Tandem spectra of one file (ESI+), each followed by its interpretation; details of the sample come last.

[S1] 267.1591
- peak 81.0706 I=38
- peak 95.0861 I=46 C7H11+
- peak 109.0653 I=53 C7H9O+
- peak 109.1015 I=34
- peak 123.0807 I=45 C8H11O+
- peak 137.0599 I=27
- peak 137.1329 I=40
- peak 141.0911 I=31
- peak 165.1274 I=44 C11H17O+
- peak 169.0867 I=31
- peak 179.1104 I=29
- peak 179.1432 I=999 C12H19O+ loss of C3H4O3
- peak 207.1010 I=56
- peak 207.1371 I=67
- peak 235.1331 I=264 C14H19O3+ loss of CH4O
- peak 239.1644 I=147 C14H23O3+ loss of CO
- peak 253.1433 I=54 C14H21O4+ loss of CH2
- peak 267.1589 I=362 precursor
Annotation?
Composition C15H23O4+; not identified further. Estimated probability 1.00. Eluted at 9.9 min.

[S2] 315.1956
- peak 109.1017 I=109 C8H13+
- peak 171.1167 I=136 C13H15+
- peak 187.1118 I=903 C13H15O+
- peak 195.1168 I=210 C15H15+
- peak 199.1116 I=193 C14H15O+
- peak 209.1329 I=128 C16H17+
- peak 213.1275 I=231 C15H17O+
- peak 223.1118 I=231
- peak 227.1428 I=168
- peak 237.1273 I=133 C17H17O+ loss of C3H10O2
- peak 241.1227 I=221 C16H17O2+ loss of C4H10O
- peak 255.1380 I=350 C17H19O2+ loss of C3H8O
- peak 255.1744 I=165 C18H23O+ loss of C2H4O2
- peak 269.1904 I=184 C19H25O+ loss of CH2O2
- peak 283.1331 I=204
- peak 283.1692 I=126 C19H23O2+ loss of CH4O
- peak 297.1853 I=268 C20H25O2+ loss of H2O
- peak 315.1959 I=999 precursor
Annotation?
Composition C20H27O3+; not identified further. Estimated probability 0.99. Eluted at 10.1 min.

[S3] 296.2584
- peak 79.0549 I=213 C6H7+
- peak 81.0705 I=643 C6H9+
- peak 83.0862 I=335 C6H11+
- peak 93.0705 I=378 C7H9+
- peak 95.0861 I=601 C7H11+
- peak 107.0860 I=363 C8H11+
- peak 109.1016 I=377 C8H13+
- peak 121.1015 I=422 C9H13+
- peak 123.1171 I=206 C9H15+
- peak 135.1170 I=492 C10H15+
- peak 141.1275 I=249 C9H17O+
- peak 149.1326 I=155 C11H17+
- peak 153.1275 I=761 C10H17O+
- peak 233.2265 I=183 C17H29+ loss of CH5NO2
- peak 243.2108 I=191 C18H27+ loss of 2 H2O + NH3
- peak 261.2214 I=348 C18H29O+ loss of H2O + NH3
- peak 279.2319 I=999 C18H31O2+ loss of NH3
- peak 296.2589 I=265 precursor
Best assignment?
Composition C18H34NO2+; not identified further. Estimated probability 1.00. Eluted at 10.3 min.

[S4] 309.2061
- peak 115.0394 I=72 C5H7O3+
- peak 119.0860 I=24
- peak 121.1016 I=24
- peak 133.1014 I=44 C10H13+
- peak 137.0599 I=91 C8H9O2+
- peak 147.1170 I=27
- peak 151.0757 I=32
- peak 165.0548 I=46 C9H9O3+
- peak 175.1119 I=58 C12H15O+
- peak 193.1225 I=162 C12H17O2+
- peak 197.0811 I=211 C10H13O4+
- peak 203.1074 I=24
- peak 207.1377 I=33
- peak 221.1170 I=64 C13H17O3+ loss of C5H12O
- peak 249.1855 I=24
- peak 253.1436 I=999 C14H21O4+ loss of C4H8
- peak 291.1959 I=23
- peak 309.2068 I=188 precursor
Identity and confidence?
Composition C18H29O4+; not identified further. Estimated probability 0.92. Eluted at 9.9 min.

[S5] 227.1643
- peak 93.0700 I=52 C7H9+
- peak 95.0861 I=179 C7H11+
- peak 107.0862 I=56 C8H11+
- peak 109.1017 I=299 C8H13+
- peak 111.0809 I=161 C7H11O+
- peak 121.1019 I=70 C9H13+
- peak 123.1171 I=66 C9H15+
- peak 125.0965 I=88 C8H13O+
- peak 139.0756 I=245 C8H11O2+ loss of C5H12O
- peak 149.1327 I=151 C11H17+ loss of C2H6O3
- peak 151.1483 I=151 C11H19+ loss of C2H4O3
- peak 153.0911 I=62 C9H13O2+ loss of C4H10O
- peak 167.1432 I=114 C11H19O+ loss of C2H4O2
- peak 169.1225 I=72 C10H17O2+ loss of C3H6O
- peak 171.1020 I=268 C9H15O3+ loss of C4H8
- peak 191.1790 I=50
- peak 195.1382 I=250 C12H19O2+ loss of CH4O
- peak 227.1637 I=999 precursor
Best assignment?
Likely formula C13H22O3 ([M+H]+, ion C13H23O3+). Estimated probability 0.95. Eluted at 9.8 min.

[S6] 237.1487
- peak 93.0704 I=97 C7H9+
- peak 95.0859 I=113 C7H11+
- peak 107.0859 I=165 C8H11+
- peak 109.1012 I=94 C8H13+
- peak 119.0857 I=131 C9H11+
- peak 121.1015 I=173 C9H13+
- peak 135.0807 I=120 C9H11O+
- peak 145.1014 I=109 C11H13+ loss of C3H8O3
- peak 149.0959 I=85 C10H13O+ loss of C4H8O2
- peak 153.0914 I=180 C9H13O2+ loss of C5H8O
- peak 159.1170 I=120 C12H15+ loss of C2H6O3
- peak 161.1325 I=118 C12H17+ loss of C2H4O3
- peak 173.1331 I=175 C13H17+ loss of CH2O2 + H2O
- peak 175.1484 I=90 C13H19+ loss of CH2O3
- peak 191.1430 I=141 C13H19O+ loss of CH2O2
- peak 209.1538 I=140 C13H21O2+ loss of CO
- peak 219.1380 I=138 C14H19O2+ loss of H2O
- peak 237.1485 I=999 precursor
Identity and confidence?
Composition C14H21O3+; not identified further. Estimated probability 1.00. Eluted at 10.0 min.

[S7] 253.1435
- peak 95.0861 I=204 C7H11+
- peak 97.0654 I=320 C6H9O+
- peak 109.0653 I=158 C7H9O+
- peak 111.0809 I=676 C7H11O+
- peak 123.0809 I=268 C8H11O+
- peak 137.1327 I=163 C10H17+
- peak 139.0757 I=179 C8H11O2+
- peak 141.0913 I=237 C8H13O2+
- peak 151.0757 I=582 C9H11O2+
- peak 167.1069 I=999 C10H15O2+ loss of C4H6O2
- peak 169.0861 I=770 C9H13O3+ loss of C5H8O
- peak 179.1430 I=183 C12H19O+ loss of C2H2O3
- peak 197.1173 I=371 C11H17O3+ loss of C3H4O
- peak 197.1540 I=275 C12H21O2+ loss of C2O2
- peak 207.1379 I=361 C13H19O2+ loss of CH2O2
- peak 211.1331 I=908 C12H19O3+ loss of C2H2O
- peak 225.1479 I=206
- peak 253.1441 I=457 precursor
Best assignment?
Composition C14H21O4+; not identified further. Estimated probability 1.00. May be an in-source fragment of S4. Eluted at 9.9 min.

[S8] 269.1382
- peak 83.0497 I=21
- peak 111.0444 I=104 C6H7O2+
- peak 115.0392 I=54 C5H7O3+
- peak 125.0235 I=30
- peak 125.0599 I=30
- peak 153.0546 I=140 C8H9O3+
- peak 163.1117 I=33
- peak 181.0496 I=50 C9H9O4+ loss of C5H12O
- peak 181.0859 I=50 C10H13O3+ loss of C4H8O2
- peak 181.1221 I=52 C11H17O2+ loss of C3H4O3
- peak 191.1066 I=85 C12H15O2+ loss of C2H6O3
- peak 209.1172 I=999 C12H17O3+ loss of C2H4O2
- peak 213.1120 I=64 C11H17O4+ loss of C3H4O
- peak 219.1015 I=32
- peak 237.1120 I=380 C13H17O4+ loss of CH4O
- peak 251.1274 I=22
- peak 269.1381 I=24 precursor
Annotation?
Composition C14H21O5+; not identified further. Estimated probability 1.00. Eluted at 10.1 min.

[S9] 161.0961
- peak 79.0549 I=12 C6H7+ loss of C5H6O
- peak 91.0547 I=59 C7H7+ loss of C4H6O
- peak 93.0704 I=25 C7H9+ loss of C4H4O
- peak 105.0703 I=269 C8H9+ loss of C3H4O
- peak 107.0495 I=9 C7H7O+ loss of C4H6
- peak 115.0545 I=13 C9H7+ loss of C2H6O
- peak 117.0702 I=16 C9H9+ loss of C2H4O
- peak 118.0779 I=12
- peak 121.0650 I=39 C8H9O+ loss of C3H4
- peak 128.0622 I=20
- peak 131.0493 I=10 C9H7O+ loss of C2H6
- peak 131.0857 I=43 C10H11+ loss of CH2O
- peak 133.0651 I=34
- peak 133.1013 I=247 C10H13+ loss of CO
- peak 143.0855 I=13 C11H11+ loss of H2O
- peak 145.0648 I=13 C10H9O+ loss of CH4
- peak 146.0727 I=94 C10H10O+•
- peak 161.0961 I=999 precursor
Annotation?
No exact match. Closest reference: 4-Phenyl-3-buten-2-one, CC(=O)C=Cc1ccccc1 ([M+H]+ 147.0804), shifted by +14.0157 (+CH2). 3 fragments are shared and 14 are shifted. Likely C11H12O, observed as [M+H]+. Most simply one more CH2 (methylated form or homolog), position undetermined. Treat the relationship as a lead only. Eluted at 10.3 min.

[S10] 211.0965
- peak 79.0548 I=45 C6H7+
- peak 81.0704 I=105 C6H9+
- peak 93.0704 I=71 C7H9+
- peak 95.0862 I=532 C7H11+
- peak 101.0239 I=781 C4H5O3+
- peak 105.0702 I=89 C8H9+
- peak 109.0653 I=244 C7H9O+
- peak 109.1015 I=95 C8H13+
- peak 111.0809 I=392 C7H11O+
- peak 123.0808 I=478 C8H11O+ loss of C3H4O3
- peak 125.0963 I=50 C8H13O+ loss of C3H2O3
- peak 137.0597 I=110 C8H9O2+ loss of C3H6O2
- peak 141.0547 I=131 C7H9O3+ loss of C4H6O
- peak 143.0342 I=377 C6H7O4+ loss of C5H8
- peak 151.0755 I=783 C9H11O2+ loss of C2H4O2
- peak 183.1018 I=257 C10H15O3+ loss of CO
- peak 183.1162 I=58
- peak 211.0961 I=999 precursor
Identity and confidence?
Composition C11H15O4+; not identified further. Estimated probability 1.00. Eluted at 10.3 min.

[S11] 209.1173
- peak 83.0498 I=159 C5H7O+
- peak 93.0705 I=49 C7H9+
- peak 97.0654 I=82 C6H9O+
- peak 107.0496 I=86 C7H7O+
- peak 107.0859 I=53 C8H11+
- peak 109.0288 I=115 C6H5O2+
- peak 111.0445 I=294 C6H7O2+ loss of C6H10O
- peak 121.1016 I=43 C9H13+ loss of C3H4O3
- peak 125.0600 I=212 C7H9O2+ loss of C5H8O
- peak 135.0443 I=72 C8H7O2+ loss of C4H10O
- peak 145.1012 I=48 C11H13+ loss of CH2O2 + H2O
- peak 149.0961 I=45 C10H13O+ loss of C2H4O2
- peak 153.0548 I=276 C8H9O3+ loss of C4H8
- peak 163.1119 I=132 C11H15O+ loss of CH2O2
- peak 181.1224 I=311 C11H17O2+ loss of CO
- peak 191.1068 I=236 C12H15O2+ loss of H2O
- peak 193.0859 I=49 C11H13O3+ loss of CH4
- peak 209.1173 I=999 precursor
Which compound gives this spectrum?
Composition C12H17O3+; not identified further. Estimated probability 1.00. Eluted at 10.1 min.

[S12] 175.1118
- peak 91.0549 I=14 C7H7+ loss of C5H8O
- peak 105.0704 I=57 C8H9+ loss of C4H6O
- peak 117.0702 I=15 C9H9+ loss of C3H6O
- peak 119.0860 I=79 C9H11+ loss of C3H4O
- peak 121.0652 I=61 C8H9O+ loss of C4H6
- peak 129.0700 I=11 C10H9+ loss of C2H6O
- peak 133.0651 I=52 C9H9O+ loss of C3H6
- peak 133.1015 I=27 C10H13+ loss of C2H2O
- peak 135.0804 I=22 C9H11O+ loss of C3H4
- peak 141.0701 I=15 C11H9+ loss of CH6O
- peak 142.0780 I=65 C11H10+•
- peak 145.0648 I=27 C10H9O+ loss of C2H6
- peak 146.0726 I=39 C10H10O+•
- peak 147.0807 I=134 C10H11O+ loss of C2H4
- peak 147.1172 I=72 C11H15+ loss of CO
- peak 157.1012 I=50 C12H13+ loss of H2O
- peak 160.0885 I=138 C11H12O+•
- peak 175.1119 I=999 precursor
What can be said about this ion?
Composition C12H15O+; not identified further. Estimated probability 1.00. Eluted at 10.4 min.

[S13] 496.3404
- peak 81.0705 I=67 C6H9+
- peak 86.0971 I=205 C5H12N+
- peak 95.0862 I=75 C7H11+
- peak 104.1075 I=872 C5H14NO+
- peak 105.0704 I=68 C8H9+
- peak 109.1017 I=68 C8H13+
- peak 125.0002 I=77 C2H6O4P+
- peak 147.1172 I=72 C11H15+
- peak 175.1122 I=69 C12H15O+
- peak 184.0735 I=999 C5H15NO4P+
- peak 369.2060 I=85 C16H34O7P+
- peak 383.1859 I=68
- peak 387.2167 I=92
- peak 397.2002 I=68
- peak 415.2186 I=107
- peak 429.2276 I=97
- peak 447.2389 I=84
- peak 496.3387 I=204 precursor
What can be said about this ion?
Level 3: LPC 16:0 | C24H50NO7P | [M+H]+. The spectrum gives chain length, not branching or attachment site. Eluted at 10.3 min.

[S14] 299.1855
- peak 75.0448 I=48 C3H7O2+
- peak 95.0861 I=51 C7H11+
- peak 101.0238 I=57 C4H5O3+
- peak 109.0652 I=34
- peak 111.0808 I=25
- peak 123.0807 I=56 C8H11O+
- peak 141.0547 I=20
- peak 143.0341 I=40
- peak 151.0755 I=172 C9H11O2+
- peak 183.1019 I=56 C10H15O3+
- peak 211.0966 I=999 C11H15O4+ loss of C5H12O
- peak 239.1644 I=35
What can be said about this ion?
Tentative composition C16H27O5+. Estimated probability 0.89. Eluted at 10.3 min.

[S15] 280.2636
- peak 81.0705 I=890 C6H9+
- peak 83.0861 I=385 C6H11+
- peak 93.0704 I=207 C7H9+
- peak 95.0861 I=999 C7H11+
- peak 97.1017 I=346 C7H13+
- peak 107.0859 I=238 C8H11+
- peak 109.1016 I=695 C8H13+
- peak 119.0858 I=277 C9H11+
- peak 121.1015 I=304 C9H13+
- peak 123.1170 I=294 C9H15+
- peak 133.1015 I=335 C10H13+
- peak 147.1170 I=253 C11H15+
- peak 161.1325 I=264
- peak 220.1778 I=370
- peak 245.2267 I=608 C18H29+ loss of H2O + NH3
- peak 263.2371 I=495 C18H31O+ loss of NH3
- peak 265.1753 I=199
- peak 280.2604 I=307
What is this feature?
Composition C18H34NO+; not identified further. Estimated probability 0.99. Eluted at 10.1 min.

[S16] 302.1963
- peak 95.0861 I=60 C7H11+
- peak 109.0651 I=92 C7H9O+
- peak 111.0809 I=168 C7H11O+
- peak 139.0755 I=106 C8H11O2+
- peak 141.0912 I=163 C8H13O2+
- peak 151.0755 I=163 C9H11O2+
- peak 165.1277 I=81 C11H17O+
- peak 167.1068 I=616 C10H15O2+
- peak 169.0861 I=533 C9H13O3+
- peak 179.1432 I=283 C12H19O+
- peak 197.1538 I=249 C12H21O2+
- peak 207.1382 I=220 C13H19O2+ loss of C2H9NO3
- peak 211.1330 I=511 C12H19O3+ loss of C3H9NO2
- peak 225.1486 I=662 C13H21O3+ loss of C2H7NO2
- peak 253.1436 I=999 C14H21O4+ loss of CH7NO
- peak 267.1592 I=626 C15H23O4+ loss of H2O + NH3
- peak 284.2950 I=119
- peak 285.1688 I=97
Identity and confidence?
Composition C15H28NO5+; not identified further. Estimated probability 1.00. Eluted at 10.0 min.

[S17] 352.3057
- peak 83.0864 I=26
- peak 85.1019 I=199 C6H13+
- peak 89.0604 I=999
- peak 107.0707 I=52 C4H11O3+
- peak 133.0862 I=482
- peak 151.0969 I=64 C6H15O4+
- peak 177.1124 I=111
- peak 195.1230 I=483 C8H19O5+
- peak 229.2167 I=39
- peak 275.1651 I=27
- peak 303.1962 I=29
- peak 317.2111 I=26
- peak 335.2795 I=465 C18H39O5+ loss of NH3
What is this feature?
Likely formula C18H38O5 ([M+NH4]+, ion C18H42NO5+). Estimated probability 0.98. Eluted at 10.4 min.
Ranked candidates for C18H38O5 [M+NH4]+: 2-[2-[2-(2-decoxyethoxy)ethoxy]ethoxy]ethanol, CCCCCCCCCCOCCOCCOCCOCCO 37%; 2-[2-[2-[2-(8-methylnonoxy)ethoxy]ethoxy]ethoxy]ethanol, CC(C)CCCCCCCOCCOCCOCCOCCO 5%; none of these 58%

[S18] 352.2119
- peak 121.1015 I=185 C9H13+
- peak 159.1164 I=183
- peak 171.1169 I=168 C13H15+
- peak 173.1329 I=170 C13H17+
- peak 229.1587 I=298 C16H21O+
- peak 231.1743 I=410 C16H23O+
- peak 239.1432 I=198 C17H19O+
- peak 243.1384 I=278 C16H19O2+
- peak 243.1747 I=298 C17H23O+
- peak 257.1539 I=816 C17H21O2+ loss of C2H9NO3
- peak 271.1703 I=273 C18H23O2+ loss of CH7NO3
- peak 275.1642 I=834 C17H23O3+ loss of C2H7NO2
- peak 285.1488 I=999 C18H21O3+ loss of CH9NO2
- peak 303.1593 I=961 C18H23O4+ loss of CH7NO
- peak 317.1754 I=301 C19H25O4+ loss of H2O + NH3
- peak 317.2118 I=165
- peak 335.1855 I=430 C19H27O5+ loss of NH3
- peak 352.2155 I=168 precursor
Annotation?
Likely formula C19H26O5 ([M+NH4]+, ion C19H30NO5+). Estimated probability 0.98. Eluted at 9.9 min.

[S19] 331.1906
- peak 156.1384 I=384
- peak 171.1171 I=139 C13H15+
- peak 183.1167 I=123 C14H15+
- peak 197.1331 I=110 C15H17+
- peak 211.1123 I=150 C15H15O+
- peak 211.1478 I=130
- peak 213.1276 I=360 C15H17O+
- peak 225.1646 I=144 C17H21+
- peak 239.1066 I=116
- peak 239.1434 I=109 C17H19O+ loss of C3H8O3
- peak 253.1585 I=140 C18H21O+ loss of C2H6O3
- peak 257.1536 I=128 C17H21O2+ loss of C3H6O2
- peak 259.1331 I=999 C16H19O3+ loss of C4H8O
- peak 271.1339 I=205 C17H19O3+ loss of C3H8O
- peak 271.1698 I=257 C18H23O2+ loss of C2H4O2
- peak 299.1646 I=237 C19H23O3+ loss of CH4O
- peak 313.1807 I=135 C20H25O3+ loss of H2O
- peak 331.1906 I=376 precursor
Annotation?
Composition C20H27O4+; not identified further. Estimated probability 1.00. Eluted at 10.2 min.

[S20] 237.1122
- peak 83.0509 I=71
- peak 109.0288 I=45 C6H5O2+
- peak 111.0445 I=308 C6H7O2+
- peak 111.0809 I=68 C7H11O+
- peak 125.0236 I=53 C6H5O3+
- peak 125.0601 I=107 C7H9O2+
- peak 135.0442 I=85 C8H7O2+
- peak 153.0548 I=406 C8H9O3+ loss of C5H8O
- peak 163.0392 I=99 C9H7O3+ loss of C4H10O
- peak 163.1119 I=75 C11H15O+ loss of C2H2O3
- peak 181.0497 I=550 C9H9O4+ loss of C4H8
- peak 181.1223 I=110 C11H17O2+ loss of C2O2
- peak 191.1069 I=227 C12H15O2+ loss of CH2O2
- peak 195.1018 I=145 C11H15O3+ loss of C2H2O
- peak 209.0611 I=50
- peak 209.1174 I=999 C12H17O3+ loss of CO
- peak 219.1014 I=127 C13H15O3+ loss of H2O
- peak 237.1118 I=549 precursor
Which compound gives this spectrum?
Composition C13H17O4+; not identified further. Estimated probability 0.99. Eluted at 10.1 min.

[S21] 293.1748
- peak 111.0444 I=72 C6H7O2+
- peak 137.0961 I=76 C9H13O+
- peak 145.1013 I=61 C11H13+
- peak 153.0549 I=137 C8H9O3+
- peak 173.0963 I=76 C12H13O+
- peak 181.0497 I=244 C9H9O4+
- peak 191.1070 I=236 C12H15O2+
- peak 195.1015 I=57 C11H15O3+ loss of C6H10O
- peak 209.1173 I=599 C12H17O3+ loss of C5H8O
- peak 215.1431 I=64 C15H19O+ loss of C2H6O3
- peak 219.1015 I=160 C13H15O3+ loss of C4H10O
- peak 233.1539 I=102 C15H21O2+ loss of C2H4O2
- peak 237.1123 I=999 C13H17O4+ loss of C4H8
- peak 247.1701 I=129 C16H23O2+ loss of CH2O2
- peak 261.1492 I=64 C16H21O3+ loss of CH4O
- peak 265.1802 I=62 C16H25O3+ loss of CO
- peak 275.1646 I=168 C17H23O3+ loss of H2O
- peak 293.1758 I=169 precursor
Identity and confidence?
Likely formula C17H24O4 ([M+H]+, ion C17H25O4+). Estimated probability 0.79. Eluted at 9.9 min.

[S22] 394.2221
- peak 157.1016 I=242 C12H13+
- peak 183.1167 I=244 C14H15+
- peak 197.1324 I=287 C15H17+
- peak 211.1486 I=224 C16H19+
- peak 225.1279 I=298
- peak 243.1379 I=260 C16H19O2+
- peak 253.1228 I=293
- peak 257.1539 I=497 C17H21O2+
- peak 271.1695 I=236 C18H23O2+
- peak 285.1491 I=726 C18H21O3+
- peak 299.1652 I=269 C19H23O3+ loss of C2H9NO3
- peak 303.1591 I=315 C18H23O4+ loss of C3H9NO2
- peak 303.1959 I=353 C19H27O3+ loss of C2H5NO3
- peak 313.1440 I=389 C19H21O4+ loss of C2H11NO2
- peak 317.1754 I=614 C19H25O4+ loss of C2H7NO2
- peak 345.1703 I=999 C20H25O5+ loss of CH7NO
- peak 345.2074 I=273
- peak 377.1922 I=277
What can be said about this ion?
Likely formula C21H28O6 ([M+NH4]+, ion C21H32NO6+). Estimated probability 0.95. Eluted at 10.2 min.

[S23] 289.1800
- peak 145.1012 I=185 C11H13+
- peak 157.1016 I=164 C12H13+
- peak 159.1174 I=222 C12H15+
- peak 171.1171 I=190 C13H15+
- peak 173.1327 I=185 C13H17+
- peak 187.1119 I=225 C13H15O+
- peak 187.1487 I=188 C14H19+
- peak 201.1277 I=181 C14H17O+ loss of C4H8O2
- peak 201.1637 I=164 C15H21+ loss of C3H4O3
- peak 211.1481 I=177 C16H19+ loss of C2H6O3
- peak 215.1069 I=226 C14H15O2+ loss of C4H10O
- peak 215.1423 I=217
- peak 229.1229 I=617 C15H17O2+ loss of C3H8O
- peak 229.1588 I=575 C16H21O+ loss of C2H4O2
- peak 257.1183 I=176
- peak 257.1537 I=459 C17H21O2+ loss of CH4O
- peak 271.1696 I=260 C18H23O2+ loss of H2O
- peak 289.1797 I=999 precursor
What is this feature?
Composition C18H25O3+; not identified further. Estimated probability 0.99. Eluted at 10.2 min.

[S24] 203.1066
- peak 105.0702 I=40 C8H9+ loss of C5H6O2
- peak 133.1013 I=38
- peak 147.0805 I=23
- peak 160.0884 I=22
- peak 161.0961 I=999 C11H13O+ loss of C2H2O
- peak 175.1118 I=196 C12H15O+ loss of CO
- peak 203.1067 I=486 precursor
Best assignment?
Composition C13H15O2+; not identified further. Estimated probability 1.00. Eluted at 10.3 min.

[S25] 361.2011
- peak 183.1176 I=387 C14H15+
- peak 209.1325 I=461 C16H17+
- peak 213.1283 I=370 C15H17O+
- peak 223.1481 I=549 C17H19+
- peak 227.1072 I=370 C15H15O2+
- peak 227.1429 I=395 C16H19O+
- peak 241.1231 I=485 C16H17O2+
- peak 241.1591 I=619 C17H21O+
- peak 255.1378 I=420 C17H19O2+
- peak 269.1210 I=496
- peak 269.1532 I=773
- peak 283.1696 I=777 C19H23O2+ loss of C2H6O3
- peak 287.1649 I=421 C18H23O3+ loss of C3H6O2
- peak 301.1442 I=416 C18H21O4+ loss of C3H8O
- peak 301.1806 I=842 C19H25O3+ loss of C2H4O2
- peak 329.1381 I=429
- peak 329.1754 I=977 C20H25O4+ loss of CH4O
- peak 361.2007 I=999 precursor
What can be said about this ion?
Composition C21H29O5+; not identified further. Estimated probability 1.00. Eluted at 10.0 min.

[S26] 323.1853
- peak 119.0858 I=31 C9H11+
- peak 161.0960 I=42 C11H13O+
- peak 189.0909 I=30 C12H13O2+
- peak 191.1067 I=28 C12H15O2+
- peak 199.1482 I=30 C15H19+
- peak 203.1069 I=30 C13H15O2+
- peak 207.1014 I=60 C12H15O3+
- peak 217.1586 I=32 C15H21O+
- peak 231.1379 I=77 C15H19O2+ loss of C3H8O3
- peak 235.0960 I=30
- peak 239.1278 I=98 C13H19O4+ loss of C5H8O
- peak 245.1536 I=132 C16H21O2+ loss of C2H6O3
- peak 249.1122 I=100 C14H17O4+ loss of C4H10O
- peak 249.1486 I=33 C15H21O3+ loss of C3H6O2
- peak 273.1486 I=34 C17H21O3+ loss of CH6O2
- peak 291.1592 I=394 C17H23O4+ loss of CH4O
- peak 305.1748 I=365 C18H25O4+ loss of H2O
- peak 323.1855 I=999 precursor
What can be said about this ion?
Likely formula C18H26O5 ([M+H]+, ion C18H27O5+). Estimated probability 0.97. Eluted at 10.1 min.

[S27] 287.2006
- peak 157.1013 I=111 C12H13+
- peak 165.1273 I=73 C11H17O+
- peak 171.1170 I=99 C13H15+
- peak 185.0963 I=66 C13H13O+
- peak 185.1323 I=93 C14H17+
- peak 199.1126 I=109 C14H15O+ loss of C5H12O
- peak 209.1327 I=67 C16H17+ loss of C3H10O2
- peak 213.1272 I=105 C15H17O+ loss of C4H10O
- peak 227.0708 I=74
- peak 227.1072 I=173
- peak 227.1430 I=226 C16H19O+ loss of C3H8O
- peak 255.1013 I=128
- peak 255.1389 I=100
- peak 255.1751 I=197 C18H23O+ loss of CH4O
- peak 257.1898 I=104 C18H25O+ loss of CH2O
- peak 269.1177 I=104
- peak 269.1527 I=76
- peak 287.2012 I=999 precursor
What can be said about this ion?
Composition C19H27O2+; not identified further. Estimated probability 1.00. Eluted at 9.8 min.

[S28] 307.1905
- peak 115.0393 I=559 C5H7O3+
- peak 145.1014 I=309 C11H13+
- peak 159.1170 I=353 C12H15+
- peak 173.0965 I=464 C12H13O+
- peak 177.0911 I=317 C11H13O2+
- peak 187.1117 I=493 C13H15O+
- peak 187.1479 I=354 C14H19+
- peak 191.1068 I=607 C12H15O2+
- peak 219.1018 I=552 C13H15O3+ loss of C5H12O
- peak 229.1584 I=360
- peak 233.1169 I=400
- peak 247.1330 I=402 C15H19O3+ loss of C3H8O
- peak 247.1701 I=999 C16H23O2+ loss of C2H4O2
- peak 251.1272 I=392
- peak 261.1470 I=378
- peak 261.1859 I=295 C17H25O2+ loss of CH2O2
- peak 275.1647 I=793 C17H23O3+ loss of CH4O
- peak 307.1908 I=633 precursor
Identity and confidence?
Composition C18H27O4+; not identified further. Estimated probability 1.00. Eluted at 9.9 min.

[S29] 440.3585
- peak 85.1018 I=177 C6H13+
- peak 87.0448 I=32
- peak 89.0603 I=999 C4H9O2+
- peak 133.0861 I=517 C6H13O3+
- peak 171.1170 I=25
- peak 177.1124 I=143 C8H17O4+
- peak 195.1213 I=34
- peak 229.2163 I=38
- peak 239.1469 I=38
- peak 283.1751 I=234 C12H27O7+
- peak 299.1649 I=29
- peak 313.1806 I=26
- peak 331.1910 I=42
- peak 341.1760 I=30
- peak 359.1852 I=47
- peak 373.2016 I=31
- peak 391.2155 I=40
- peak 423.3318 I=122 C22H47O7+ loss of NH3
What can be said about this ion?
Likely formula C22H46O7 ([M+NH4]+, ion C22H50NO7+). Estimated probability 0.97. Eluted at 10.3 min.
Ranked candidates for C22H46O7 [M+NH4]+: CCCCCCCCCCOCCOCCOCCOCCOCCOCCO 44%; CC(C)CCCCCCCOCCOCCOCCOCCOCCOCCO 5%; none of these 51%

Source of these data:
Source given for the study: environmental samples
Instrument: Q Exactive
Study design: Dissolved organic matter from seawater collected during a student cruise in the California Current Ecosystem was extracted on PPL cartridges and profiled by LC-MS.
Extract: solid-phase extraction, PPL cartridge
Setting: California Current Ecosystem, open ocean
Material: seawater dissolved organic matter
Study: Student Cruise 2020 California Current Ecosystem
Keywords: DOM, Ocean, CCE
